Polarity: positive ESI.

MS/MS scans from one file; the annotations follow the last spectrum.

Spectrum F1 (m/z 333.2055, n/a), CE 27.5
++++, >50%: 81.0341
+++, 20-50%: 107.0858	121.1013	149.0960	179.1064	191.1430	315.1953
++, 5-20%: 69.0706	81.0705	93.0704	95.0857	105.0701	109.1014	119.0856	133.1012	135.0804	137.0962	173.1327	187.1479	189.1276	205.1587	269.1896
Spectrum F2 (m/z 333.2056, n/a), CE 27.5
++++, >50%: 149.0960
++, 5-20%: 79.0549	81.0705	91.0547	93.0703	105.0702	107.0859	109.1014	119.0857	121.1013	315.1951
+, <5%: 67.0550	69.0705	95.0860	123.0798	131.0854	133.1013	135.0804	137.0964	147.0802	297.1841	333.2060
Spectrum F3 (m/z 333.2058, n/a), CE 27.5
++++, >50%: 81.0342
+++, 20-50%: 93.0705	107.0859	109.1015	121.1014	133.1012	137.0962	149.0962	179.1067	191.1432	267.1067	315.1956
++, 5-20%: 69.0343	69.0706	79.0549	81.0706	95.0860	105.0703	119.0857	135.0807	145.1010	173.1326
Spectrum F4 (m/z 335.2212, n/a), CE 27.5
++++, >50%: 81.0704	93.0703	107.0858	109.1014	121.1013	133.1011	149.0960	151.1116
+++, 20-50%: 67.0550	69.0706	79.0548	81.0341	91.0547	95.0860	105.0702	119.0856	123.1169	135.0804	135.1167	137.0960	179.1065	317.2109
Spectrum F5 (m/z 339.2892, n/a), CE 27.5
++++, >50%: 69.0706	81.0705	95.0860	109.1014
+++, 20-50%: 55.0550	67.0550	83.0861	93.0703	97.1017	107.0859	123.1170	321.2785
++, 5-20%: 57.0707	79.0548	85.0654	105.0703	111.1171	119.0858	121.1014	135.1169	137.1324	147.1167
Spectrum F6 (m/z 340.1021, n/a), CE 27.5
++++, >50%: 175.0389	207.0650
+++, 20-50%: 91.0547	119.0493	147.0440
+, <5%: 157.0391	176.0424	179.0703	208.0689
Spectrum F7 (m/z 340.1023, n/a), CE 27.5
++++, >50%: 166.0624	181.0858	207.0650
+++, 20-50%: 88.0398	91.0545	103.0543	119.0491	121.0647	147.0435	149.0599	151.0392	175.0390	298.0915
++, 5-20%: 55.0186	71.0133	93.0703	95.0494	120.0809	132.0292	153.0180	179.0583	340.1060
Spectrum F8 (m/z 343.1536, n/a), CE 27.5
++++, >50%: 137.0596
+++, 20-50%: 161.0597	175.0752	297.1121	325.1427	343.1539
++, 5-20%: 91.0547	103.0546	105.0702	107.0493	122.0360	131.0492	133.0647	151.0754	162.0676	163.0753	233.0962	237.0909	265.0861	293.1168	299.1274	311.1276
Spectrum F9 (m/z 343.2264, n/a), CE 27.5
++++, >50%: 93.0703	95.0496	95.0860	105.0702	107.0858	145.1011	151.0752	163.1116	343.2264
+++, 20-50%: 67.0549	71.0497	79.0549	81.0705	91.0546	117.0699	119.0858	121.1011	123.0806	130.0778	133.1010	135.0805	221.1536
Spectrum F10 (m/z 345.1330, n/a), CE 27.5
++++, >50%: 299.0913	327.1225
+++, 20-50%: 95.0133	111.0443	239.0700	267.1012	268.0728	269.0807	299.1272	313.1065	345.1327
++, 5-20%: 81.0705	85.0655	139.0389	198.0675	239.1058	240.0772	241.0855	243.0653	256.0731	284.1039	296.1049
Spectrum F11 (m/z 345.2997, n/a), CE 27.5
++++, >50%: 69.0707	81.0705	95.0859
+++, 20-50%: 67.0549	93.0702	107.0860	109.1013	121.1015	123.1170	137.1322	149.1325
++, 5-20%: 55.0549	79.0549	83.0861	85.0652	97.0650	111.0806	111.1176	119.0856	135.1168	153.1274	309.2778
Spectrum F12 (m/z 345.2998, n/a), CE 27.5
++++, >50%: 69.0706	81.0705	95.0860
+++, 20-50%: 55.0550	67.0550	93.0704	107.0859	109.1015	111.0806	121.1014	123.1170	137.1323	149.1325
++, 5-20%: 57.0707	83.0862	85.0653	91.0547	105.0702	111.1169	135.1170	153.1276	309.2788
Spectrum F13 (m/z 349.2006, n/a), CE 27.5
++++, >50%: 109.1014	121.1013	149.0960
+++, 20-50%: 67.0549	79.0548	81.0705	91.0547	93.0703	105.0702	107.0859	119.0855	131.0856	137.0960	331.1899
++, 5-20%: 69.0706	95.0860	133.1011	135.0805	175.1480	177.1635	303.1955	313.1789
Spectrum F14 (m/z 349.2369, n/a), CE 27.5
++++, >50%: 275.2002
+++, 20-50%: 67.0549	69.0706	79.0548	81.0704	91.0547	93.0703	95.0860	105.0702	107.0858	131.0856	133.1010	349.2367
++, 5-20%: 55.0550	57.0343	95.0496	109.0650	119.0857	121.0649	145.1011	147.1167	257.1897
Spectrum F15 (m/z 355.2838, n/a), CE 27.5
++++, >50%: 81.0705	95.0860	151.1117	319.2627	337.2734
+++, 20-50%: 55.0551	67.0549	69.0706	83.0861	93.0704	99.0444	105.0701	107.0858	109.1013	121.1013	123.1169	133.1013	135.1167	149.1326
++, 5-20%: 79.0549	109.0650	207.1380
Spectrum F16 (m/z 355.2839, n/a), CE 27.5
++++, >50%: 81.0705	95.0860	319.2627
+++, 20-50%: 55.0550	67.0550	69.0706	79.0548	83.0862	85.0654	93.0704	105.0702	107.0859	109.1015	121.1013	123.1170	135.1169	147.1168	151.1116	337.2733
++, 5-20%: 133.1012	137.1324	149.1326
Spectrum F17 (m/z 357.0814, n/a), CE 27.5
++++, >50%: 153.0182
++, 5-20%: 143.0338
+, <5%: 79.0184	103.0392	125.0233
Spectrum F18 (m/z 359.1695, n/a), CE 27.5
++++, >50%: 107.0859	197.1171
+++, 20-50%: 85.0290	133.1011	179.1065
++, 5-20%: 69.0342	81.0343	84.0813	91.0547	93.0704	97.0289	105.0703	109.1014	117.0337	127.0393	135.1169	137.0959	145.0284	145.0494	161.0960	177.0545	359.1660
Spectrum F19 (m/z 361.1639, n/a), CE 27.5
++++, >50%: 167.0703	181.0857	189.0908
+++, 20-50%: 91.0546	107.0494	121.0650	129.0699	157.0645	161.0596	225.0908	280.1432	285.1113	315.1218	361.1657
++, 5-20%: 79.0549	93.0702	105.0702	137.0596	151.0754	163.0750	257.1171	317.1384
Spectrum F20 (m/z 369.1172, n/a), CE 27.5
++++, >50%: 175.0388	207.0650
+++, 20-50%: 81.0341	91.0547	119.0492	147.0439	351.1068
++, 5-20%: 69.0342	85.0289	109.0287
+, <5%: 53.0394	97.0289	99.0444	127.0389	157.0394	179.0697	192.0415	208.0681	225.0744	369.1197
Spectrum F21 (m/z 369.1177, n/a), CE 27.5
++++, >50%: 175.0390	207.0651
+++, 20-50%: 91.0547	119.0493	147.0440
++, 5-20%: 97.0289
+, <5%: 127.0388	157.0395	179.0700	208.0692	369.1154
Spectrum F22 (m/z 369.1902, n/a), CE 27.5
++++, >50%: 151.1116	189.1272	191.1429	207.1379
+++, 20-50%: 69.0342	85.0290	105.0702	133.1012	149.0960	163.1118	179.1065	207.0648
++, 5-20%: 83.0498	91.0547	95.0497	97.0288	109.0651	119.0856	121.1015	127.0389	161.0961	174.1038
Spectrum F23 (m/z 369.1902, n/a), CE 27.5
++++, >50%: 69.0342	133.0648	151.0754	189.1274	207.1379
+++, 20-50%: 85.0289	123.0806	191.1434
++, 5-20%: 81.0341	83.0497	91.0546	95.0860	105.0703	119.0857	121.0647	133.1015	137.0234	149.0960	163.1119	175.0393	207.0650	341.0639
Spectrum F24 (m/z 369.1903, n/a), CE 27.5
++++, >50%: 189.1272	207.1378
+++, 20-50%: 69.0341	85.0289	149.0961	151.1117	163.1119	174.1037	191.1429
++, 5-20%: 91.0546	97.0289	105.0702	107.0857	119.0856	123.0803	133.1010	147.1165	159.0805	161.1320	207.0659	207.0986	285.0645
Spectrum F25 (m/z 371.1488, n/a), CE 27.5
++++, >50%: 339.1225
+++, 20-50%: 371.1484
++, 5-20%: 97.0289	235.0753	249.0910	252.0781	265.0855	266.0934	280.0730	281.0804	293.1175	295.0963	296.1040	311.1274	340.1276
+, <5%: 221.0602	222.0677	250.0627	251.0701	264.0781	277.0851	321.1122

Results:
F1 (333.2055): C20H29O4+; most likely C20H28O4 as [M+H]+. No structure assigned. Estimated probability 0.91.
Peak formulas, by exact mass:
- 69.0706: C5H9+
- 81.0341: C5H5O+
- 81.0705: C6H9+
- 93.0704: C7H9+
- 95.0857: C7H11+
- 105.0701: C8H9+
- 107.0858: C8H11+
- 109.1014: C8H13+
- 119.0856: C9H11+
- 121.1013: C9H13+
- 133.1012: C10H13+
- 135.0804: C9H11O+ loss of C11H18O3
- 137.0962: C9H13O+ loss of C11H16O3
- 149.0960: C10H13O+ loss of C10H16O3
- 173.1327: C13H17+ loss of C7H12O4
- 179.1064: C11H15O2+ loss of C9H14O2
- 187.1479: C14H19+ loss of C6H10O4
- 189.1276: C13H17O+ loss of C7H12O3
- 191.1430: C13H19O+ loss of C7H10O3
- 205.1587: C14H21O+ loss of C6H8O3
- 269.1896: C19H25O+ loss of CH2O2 + H2O
- 315.1953: C20H27O3+ loss of H2O
Possible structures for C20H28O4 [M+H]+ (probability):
- Marrubiin, CC1CC2OC(=O)C3(C)CCCC(C)(C23)C1(O)CCc1ccoc1 0.08
- CC(=O)C1=CC2C(C)(C)CCCC2(C)C(O)(CCc2ccoc2)O1 0.03
- none of these 0.89
F2 (333.2056): Ion formula C20H29O4+; adduct and structure open. Estimated probability 1.00.
Peak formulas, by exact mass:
- 79.0549: C6H7+
- 81.0705: C6H9+
- 91.0547: C7H7+
- 93.0703: C7H9+
- 95.0860: C7H11+
- 105.0702: C8H9+
- 107.0859: C8H11+
- 109.1014: C8H13+
- 119.0857: C9H11+
- 121.1013: C9H13+
- 135.0804: C9H11O+ loss of C11H18O3
- 147.0802: C10H11O+ loss of C10H18O3
- 149.0960: C10H13O+ loss of C10H16O3
- 315.1951: C20H27O3+ loss of H2O
- 333.2060: C20H29O4+ precursor
F3 (333.2058): Ion formula C20H29O4+; adduct and structure open.
Peak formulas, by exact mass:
- 69.0343: C4H5O+
- 69.0706: C5H9+
- 79.0549: C6H7+
- 81.0342: C5H5O+
- 81.0706: C6H9+
- 93.0705: C7H9+
- 95.0860: C7H11+
- 105.0703: C8H9+
- 107.0859: C8H11+
- 109.1015: C8H13+
- 119.0857: C9H11+
- 121.1014: C9H13+
- 133.1012: C10H13+
- 135.0807: C9H11O+ loss of C11H18O3
- 137.0962: C9H13O+ loss of C11H16O3
- 145.1010: C11H13+ loss of C9H16O4
- 149.0962: C10H13O+ loss of C10H16O3
- 173.1326: C13H17+ loss of C7H12O4
- 179.1067: C11H15O2+ loss of C9H14O2
- 191.1432: C13H19O+ loss of C7H10O3
- 315.1956: C20H27O3+ loss of H2O
F4 (335.2212): Precursor ion composition C20H31O4+; no structure assigned.
Peak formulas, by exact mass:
- 67.0550: C5H7+
- 69.0706: C5H9+
- 79.0548: C6H7+
- 81.0341: C5H5O+
- 81.0704: C6H9+
- 91.0547: C7H7+
- 93.0703: C7H9+
- 95.0860: C7H11+
- 105.0702: C8H9+
- 107.0858: C8H11+
- 109.1014: C8H13+
- 119.0856: C9H11+
- 121.1013: C9H13+
- 123.1169: C9H15+
- 133.1011: C10H13+
- 135.0804: C9H11O+
- 135.1167: C10H15+
- 137.0960: C9H13O+ loss of C11H18O3
- 149.0960: C10H13O+ loss of C10H18O3
- 151.1116: C10H15O+ loss of C10H16O3
- 179.1065: C11H15O2+ loss of C9H16O2
- 317.2109: C20H29O3+ loss of H2O
F5 (339.2892): C21H39O3+; most likely C21H40O4 as [M+H-H2O]+. No structure assigned. Class: Glycerolipids. Estimated probability 0.93.
Peak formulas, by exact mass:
- 55.0550: C4H7+
- 57.0707: C4H9+
- 67.0550: C5H7+
- 69.0706: C5H9+
- 79.0548: C6H7+
- 81.0705: C6H9+
- 83.0861: C6H11+
- 85.0654: C5H9O+
- 93.0703: C7H9+
- 95.0860: C7H11+
- 97.1017: C7H13+
- 105.0703: C8H9+
- 107.0859: C8H11+
- 109.1014: C8H13+
- 111.1171: C8H15+
- 119.0858: C9H11+
- 121.1014: C9H13+
- 123.1170: C9H15+
- 135.1169: C10H15+
- 137.1324: C10H17+
- 147.1167: C11H15+ loss of C10H24O3
- 321.2785: C21H37O2+ loss of H2O
F6 (340.1021): Ion formula C15H18NO8+; adduct and structure open. Estimated probability 1.00.
Peak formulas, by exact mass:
- 91.0547: C7H7+
- 119.0493: C8H7O+
- 147.0440: C9H7O2+ loss of C6H11NO6
- 175.0389: C10H7O3+ loss of C5H11NO5
- 207.0650: C11H11O4+ loss of C4H7NO4
F7 (340.1023): Tentative composition C15H18NO8+.
Peak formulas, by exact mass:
- 55.0186: C3H3O+
- 71.0133: C3H3O2+
- 88.0398: C3H6NO2+
- 91.0545: C7H7+
- 93.0703: C7H9+
- 95.0494: C6H7O+
- 103.0543: C8H7+
- 119.0491: C8H7O+
- 120.0809: C8H10N+
- 121.0647: C8H9O+
- 132.0292: C4H6NO4+
- 147.0435: C9H7O2+ loss of C6H11NO6
- 149.0599: C9H9O2+ loss of C6H9NO6
- 151.0392: C8H7O3+ loss of C7H11NO5
- 153.0180: C7H5O4+ loss of C8H13NO4
- 166.0624: C9H10O3+•
- 175.0390: C10H7O3+ loss of C5H11NO5
- 179.0583: C9H9NO3+•
- 181.0858: C10H13O3+ loss of C5H5NO5
- 207.0650: C11H11O4+ loss of C4H7NO4
- 298.0915: C13H16NO7+ loss of C2H2O
- 340.1060: C15H18NO8+ precursor
F8 (343.1536): Ion formula C20H23O5+; adduct and structure open.
Peak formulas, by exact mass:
- 91.0547: C7H7+
- 103.0546: C8H7+
- 105.0702: C8H9+
- 107.0493: C7H7O+
- 131.0492: C9H7O+
- 133.0647: C9H9O+
- 137.0596: C8H9O2+
- 151.0754: C9H11O2+ loss of C11H12O3
- 161.0597: C10H9O2+ loss of C10H14O3
- 163.0753: C10H11O2+ loss of C10H12O3
- 175.0752: C11H11O2+ loss of C9H12O3
- 233.0962: C17H13O+ loss of C3H10O4
- 237.0909: C16H13O2+ loss of C4H10O3
- 265.0861: C17H13O3+ loss of C3H10O2
- 293.1168: C19H17O3+ loss of CH6O2
- 297.1121: C18H17O4+ loss of C2H6O
- 299.1274: C18H19O4+ loss of C2H4O
- 311.1276: C19H19O4+ loss of CH4O
- 325.1427: C20H21O4+ loss of H2O
- 343.1539: C20H23O5+ precursor
F9 (343.2264): Ion formula C22H31O3+; adduct and structure open. Estimated probability 1.00.
Peak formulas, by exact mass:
- 67.0549: C5H7+
- 71.0497: C4H7O+
- 79.0549: C6H7+
- 81.0705: C6H9+
- 91.0546: C7H7+
- 93.0703: C7H9+
- 95.0496: C6H7O+
- 95.0860: C7H11+
- 105.0702: C8H9+
- 107.0858: C8H11+
- 117.0699: C9H9+
- 119.0858: C9H11+
- 121.1011: C9H13+
- 123.0806: C8H11O+
- 130.0778: C10H10+•
- 133.1010: C10H13+
- 135.0805: C9H11O+
- 145.1011: C11H13+ loss of C11H18O3
- 151.0752: C9H11O2+ loss of C13H20O
- 163.1116: C11H15O+ loss of C11H16O2
- 221.1536: C14H21O2+ loss of C8H10O
- 343.2264: C22H31O3+ precursor
F10 (345.1330): C19H21O6+; most likely C19H20O6 as [M+H]+. No structure assigned. Class: 2-arylbenzofuran flavonoids.
Peak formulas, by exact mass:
- 81.0705: C6H9+
- 85.0655: C5H9O+
- 95.0133: C5H3O2+
- 111.0443: C6H7O2+
- 139.0389: C7H7O3+
- 198.0675: C13H10O2+•
- 239.0700: C15H11O3+ loss of C4H10O3
- 239.1058: C16H15O2+ loss of C3H6O4
- 240.0772: C15H12O3+•
- 241.0855: C15H13O3+ loss of C4H8O3
- 243.0653: C14H11O4+ loss of C5H10O2
- 256.0731: C15H12O4+•
- 267.1012: C17H15O3+ loss of C2H6O3
- 268.0728: C16H12O4+•
- 269.0807: C16H13O4+ loss of C3H8O2
- 284.1039: C17H16O4+•
- 296.1049: C18H16O4+•
- 299.0913: C17H15O5+ loss of C2H6O
- 299.1272: C18H19O4+ loss of CH2O2
- 313.1065: C18H17O5+ loss of CH4O
- 327.1225: C19H19O5+ loss of H2O
- 345.1327: C19H21O6+ precursor
F11 (345.2997): Ion formula C20H41O4+; adduct and structure open. Estimated probability 0.99.
Peak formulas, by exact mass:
- 55.0549: C4H7+
- 67.0549: C5H7+
- 69.0707: C5H9+
- 79.0549: C6H7+
- 81.0705: C6H9+
- 83.0861: C6H11+
- 85.0652: C5H9O+
- 93.0702: C7H9+
- 95.0859: C7H11+
- 97.0650: C6H9O+
- 107.0860: C8H11+
- 109.1013: C8H13+
- 111.0806: C7H11O+
- 111.1176: C8H15+
- 119.0856: C9H11+
- 121.1015: C9H13+
- 123.1170: C9H15+
- 135.1168: C10H15+
- 137.1322: C10H17+
- 149.1325: C11H17+ loss of C9H24O4
- 153.1274: C10H17O+ loss of C10H24O3
- 309.2778: C20H37O2+ loss of 2 H2O
F12 (345.2998): Ion formula C20H41O4+; adduct and structure open. Estimated probability 0.92.
Peak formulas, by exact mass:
- 55.0550: C4H7+
- 57.0707: C4H9+
- 67.0550: C5H7+
- 69.0706: C5H9+
- 81.0705: C6H9+
- 83.0862: C6H11+
- 85.0653: C5H9O+
- 91.0547: C7H7+
- 93.0704: C7H9+
- 95.0860: C7H11+
- 105.0702: C8H9+
- 107.0859: C8H11+
- 109.1015: C8H13+
- 111.0806: C7H11O+
- 111.1169: C8H15+
- 121.1014: C9H13+
- 123.1170: C9H15+
- 135.1170: C10H15+
- 137.1323: C10H17+
- 149.1325: C11H17+ loss of C9H24O4
- 153.1276: C10H17O+ loss of C10H24O3
- 309.2788: C20H37O2+ loss of 2 H2O
F13 (349.2006): Ion formula C20H29O5+; adduct and structure open. Estimated probability 1.00.
Peak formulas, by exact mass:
- 67.0549: C5H7+
- 69.0706: C5H9+
- 79.0548: C6H7+
- 81.0705: C6H9+
- 91.0547: C7H7+
- 93.0703: C7H9+
- 95.0860: C7H11+
- 105.0702: C8H9+
- 107.0859: C8H11+
- 109.1014: C8H13+
- 119.0855: C9H11+
- 121.1013: C9H13+
- 131.0856: C10H11+
- 133.1011: C10H13+
- 135.0805: C9H11O+
- 137.0960: C9H13O+
- 149.0960: C10H13O+
- 175.1480: C13H19+ loss of C7H10O5
- 177.1635: C13H21+ loss of C7H8O5
- 303.1955: C19H27O3+ loss of CH2O2
- 313.1789: C20H25O3+ loss of 2 H2O
- 331.1899: C20H27O4+ loss of H2O
F14 (349.2369): Ion formula C21H33O4+; adduct and structure open.
Peak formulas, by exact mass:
- 55.0550: C4H7+
- 57.0343: C3H5O+
- 67.0549: C5H7+
- 69.0706: C5H9+
- 79.0548: C6H7+
- 81.0704: C6H9+
- 91.0547: C7H7+
- 93.0703: C7H9+
- 95.0496: C6H7O+
- 95.0860: C7H11+
- 105.0702: C8H9+
- 107.0858: C8H11+
- 109.0650: C7H9O+
- 119.0857: C9H11+
- 121.0649: C8H9O+
- 131.0856: C10H11+
- 133.1010: C10H13+
- 145.1011: C11H13+
- 147.1167: C11H15+
- 257.1897: C18H25O+ loss of C3H8O3
- 275.2002: C18H27O2+ loss of C3H6O2
- 349.2367: C21H33O4+ precursor
Possible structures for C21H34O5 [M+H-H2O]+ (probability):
- CCC=CCC1C(=O)C=CC1CCCCCCCC(=O)OCC(O)CO 0.38
- none of these 0.62
F15 (355.2838): Ion formula C21H39O4+; adduct and structure open.
Peak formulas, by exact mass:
- 55.0551: C4H7+
- 67.0549: C5H7+
- 69.0706: C5H9+
- 79.0549: C6H7+
- 81.0705: C6H9+
- 83.0861: C6H11+
- 93.0704: C7H9+
- 95.0860: C7H11+
- 99.0444: C5H7O2+
- 105.0701: C8H9+
- 107.0858: C8H11+
- 109.0650: C7H9O+
- 109.1013: C8H13+
- 121.1013: C9H13+
- 123.1169: C9H15+
- 133.1013: C10H13+
- 135.1167: C10H15+
- 149.1326: C11H17+
- 151.1117: C10H15O+
- 319.2627: C21H35O2+ loss of 2 H2O
- 337.2734: C21H37O3+ loss of H2O
F16 (355.2839): Ion formula C21H39O4+; adduct and structure open.
Peak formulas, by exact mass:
- 55.0550: C4H7+
- 67.0550: C5H7+
- 69.0706: C5H9+
- 79.0548: C6H7+
- 81.0705: C6H9+
- 83.0862: C6H11+
- 85.0654: C5H9O+
- 93.0704: C7H9+
- 95.0860: C7H11+
- 105.0702: C8H9+
- 107.0859: C8H11+
- 109.1015: C8H13+
- 121.1013: C9H13+
- 123.1170: C9H15+
- 133.1012: C10H13+
- 135.1169: C10H15+
- 137.1324: C10H17+
- 147.1168: C11H15+
- 149.1326: C11H17+
- 151.1116: C10H15O+
- 319.2627: C21H35O2+ loss of 2 H2O
- 337.2733: C21H37O3+ loss of H2O
Possible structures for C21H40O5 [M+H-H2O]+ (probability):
- 11-hydroxyhenicosanedioic acid, O=C(O)CCCCCCCCCC(O)CCCCCCCCCC(=O)O 0.11
- none of these 0.89
F17 (357.0814): Ion formula C15H17O10+; adduct and structure open. Estimated probability 0.96.
Peak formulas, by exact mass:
- 79.0184: C5H3O+
- 143.0338: C6H7O4+
- 153.0182: C7H5O4+
F18 (359.1695): C17H27O8+; most likely C17H26O8 as [M+H]+. No structure assigned. Estimated probability 0.98.
Peak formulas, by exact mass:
- 69.0342: C4H5O+
- 81.0343: C5H5O+
- 85.0290: C4H5O2+
- 91.0547: C7H7+
- 93.0704: C7H9+
- 97.0289: C5H5O2+
- 105.0703: C8H9+
- 107.0859: C8H11+
- 109.1014: C8H13+
- 117.0337: C8H5O+
- 127.0393: C6H7O3+
- 133.1011: C10H13+
- 135.1169: C10H15+
- 137.0959: C9H13O+
- 145.0284: C9H5O2+
- 145.0494: C6H9O4+
- 161.0960: C11H13O+ loss of C6H14O7
- 177.0545: C10H9O3+ loss of C7H18O5
- 179.1065: C11H15O2+ loss of C6H12O6
- 197.1171: C11H17O3+ loss of C6H10O5
- 359.1660: C17H27O8+ precursor
Possible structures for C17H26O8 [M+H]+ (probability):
- CC1(C)CC(OC2OC(CO)C(O)C(O)C2O)CC2(C)OC(=O)C=C12 0.38
- none of these 0.62
F19 (361.1639): Ion formula C20H25O6+; adduct and structure open.
Peak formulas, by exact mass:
- 79.0549: C6H7+
- 91.0546: C7H7+
- 93.0702: C7H9+
- 105.0702: C8H9+
- 107.0494: C7H7O+
- 121.0650: C8H9O+
- 129.0699: C10H9+
- 137.0596: C8H9O2+
- 151.0754: C9H11O2+
- 157.0645: C11H9O+
- 161.0596: C10H9O2+
- 163.0750: C10H11O2+ loss of C10H14O4
- 167.0703: C9H11O3+ loss of C11H14O3
- 181.0857: C10H13O3+ loss of C10H12O3
- 189.0908: C12H13O2+ loss of C8H12O4
- 225.0908: C15H13O2+ loss of C5H12O4
- 257.1171: C16H17O3+ loss of C4H8O3
- 285.1113: C17H17O4+ loss of C3H8O2
- 315.1218: C18H19O5+ loss of C2H6O
- 317.1384: C18H21O5+ loss of C2H4O
- 361.1657: C20H25O6+ precursor
F20 (369.1172): Ion formula C17H21O9+; adduct and structure open. Estimated probability 1.00.
Peak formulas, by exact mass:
- 69.0342: C4H5O+
- 81.0341: C5H5O+
- 85.0289: C4H5O2+
- 91.0547: C7H7+
- 109.0287: C6H5O2+
- 119.0492: C8H7O+
- 147.0439: C9H7O2+
- 175.0388: C10H7O3+ loss of C7H14O6
- 207.0650: C11H11O4+ loss of C6H10O5
- 351.1068: C17H19O8+ loss of H2O
- 369.1197: C17H21O9+ precursor
F21 (369.1177): Ion formula C17H21O9+; adduct and structure open.
Peak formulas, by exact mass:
- 91.0547: C7H7+
- 97.0289: C5H5O2+
- 119.0493: C8H7O+
- 147.0440: C9H7O2+
- 175.0390: C10H7O3+ loss of C7H14O6
- 207.0651: C11H11O4+ loss of C6H10O5
- 369.1154: C17H21O9+ precursor
Possible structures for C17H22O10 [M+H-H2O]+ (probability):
- COc1cc(C=CC(=O)OC2C(O)C(O)OC(CO)C2O)cc(OC)c1O 0.06
- Sinapoylhexoside, COc1cc(C=CC(=O)OC2OC(CO)C(O)C(O)C2O)cc(OC)c1O 0.05
- COc1cc(C=CC(=O)OCC2OC(O)C(O)C(O)C2O)cc(OC)c1O 0.04
- none of these 0.85
F22 (369.1902): Ion formula C19H29O7+; adduct and structure open. Estimated probability 0.99.
Peak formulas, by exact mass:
- 69.0342: C4H5O+
- 83.0498: C5H7O+
- 85.0290: C4H5O2+
- 91.0547: C7H7+
- 95.0497: C6H7O+
- 97.0288: C5H5O2+
- 105.0702: C8H9+
- 109.0651: C7H9O+
- 119.0856: C9H11+
- 121.1015: C9H13+
- 127.0389: C6H7O3+
- 133.1012: C10H13+
- 149.0960: C10H13O+
- 151.1116: C10H15O+
- 161.0961: C11H13O+
- 163.1118: C11H15O+
- 174.1038: C12H14O+•
- 179.1065: C11H15O2+ loss of C8H14O5
- 189.1272: C13H17O+ loss of C6H12O6
- 191.1429: C13H19O+ loss of C6H10O6
- 207.0648: C11H11O4+ loss of C8H18O3
- 207.1379: C13H19O2+ loss of C6H10O5
F23 (369.1902): Ion formula C19H29O7+; adduct and structure open. Estimated probability 0.93.
Peak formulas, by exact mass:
- 69.0342: C4H5O+
- 81.0341: C5H5O+
- 83.0497: C5H7O+
- 85.0289: C4H5O2+
- 91.0546: C7H7+
- 95.0860: C7H11+
- 105.0703: C8H9+
- 119.0857: C9H11+
- 121.0647: C8H9O+
- 123.0806: C8H11O+
- 133.0648: C9H9O+
- 133.1015: C10H13+
- 137.0234: C7H5O3+
- 149.0960: C10H13O+
- 151.0754: C9H11O2+
- 163.1119: C11H15O+
- 175.0393: C10H7O3+ loss of C9H22O4
- 189.1274: C13H17O+ loss of C6H12O6
- 191.1434: C13H19O+ loss of C6H10O6
- 207.0650: C11H11O4+ loss of C8H18O3
- 207.1379: C13H19O2+ loss of C6H10O5
F24 (369.1903): Ion formula C19H29O7+; adduct and structure open. Estimated probability 0.99.
Peak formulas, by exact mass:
- 69.0341: C4H5O+
- 85.0289: C4H5O2+
- 91.0546: C7H7+
- 97.0289: C5H5O2+
- 105.0702: C8H9+
- 107.0857: C8H11+
- 119.0856: C9H11+
- 123.0803: C8H11O+
- 133.1010: C10H13+
- 147.1165: C11H15+
- 149.0961: C10H13O+
- 151.1117: C10H15O+
- 159.0805: C11H11O+
- 161.1320: C12H17+
- 163.1119: C11H15O+
- 174.1037: C12H14O+•
- 189.1272: C13H17O+ loss of C6H12O6
- 191.1429: C13H19O+ loss of C6H10O6
- 207.0659: C11H11O4+ loss of C8H18O3
- 207.1378: C13H19O2+ loss of C6H10O5
F25 (371.1488): Ion formula C21H23O6+; adduct and structure open. Estimated probability 0.94.
Peak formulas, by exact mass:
- 97.0289: C5H5O2+
- 235.0753: C16H11O2+ loss of C5H12O4
- 249.0910: C17H13O2+ loss of C4H10O4
- 251.0701: C16H11O3+ loss of C5H12O3
- 252.0781: C16H12O3+•
- 265.0855: C17H13O3+ loss of C4H10O3
- 277.0851: C18H13O3+ loss of C3H10O3
- 280.0730: C17H12O4+•
- 281.0804: C17H13O4+ loss of C4H10O2
- 293.1175: C19H17O3+ loss of C2H6O3
- 295.0963: C18H15O4+ loss of C3H8O2
- 311.1274: C19H19O4+ loss of C2H4O2
- 321.1122: C20H17O4+ loss of CH6O2
- 339.1225: C20H19O5+ loss of CH4O
- 371.1484: C21H23O6+ precursor
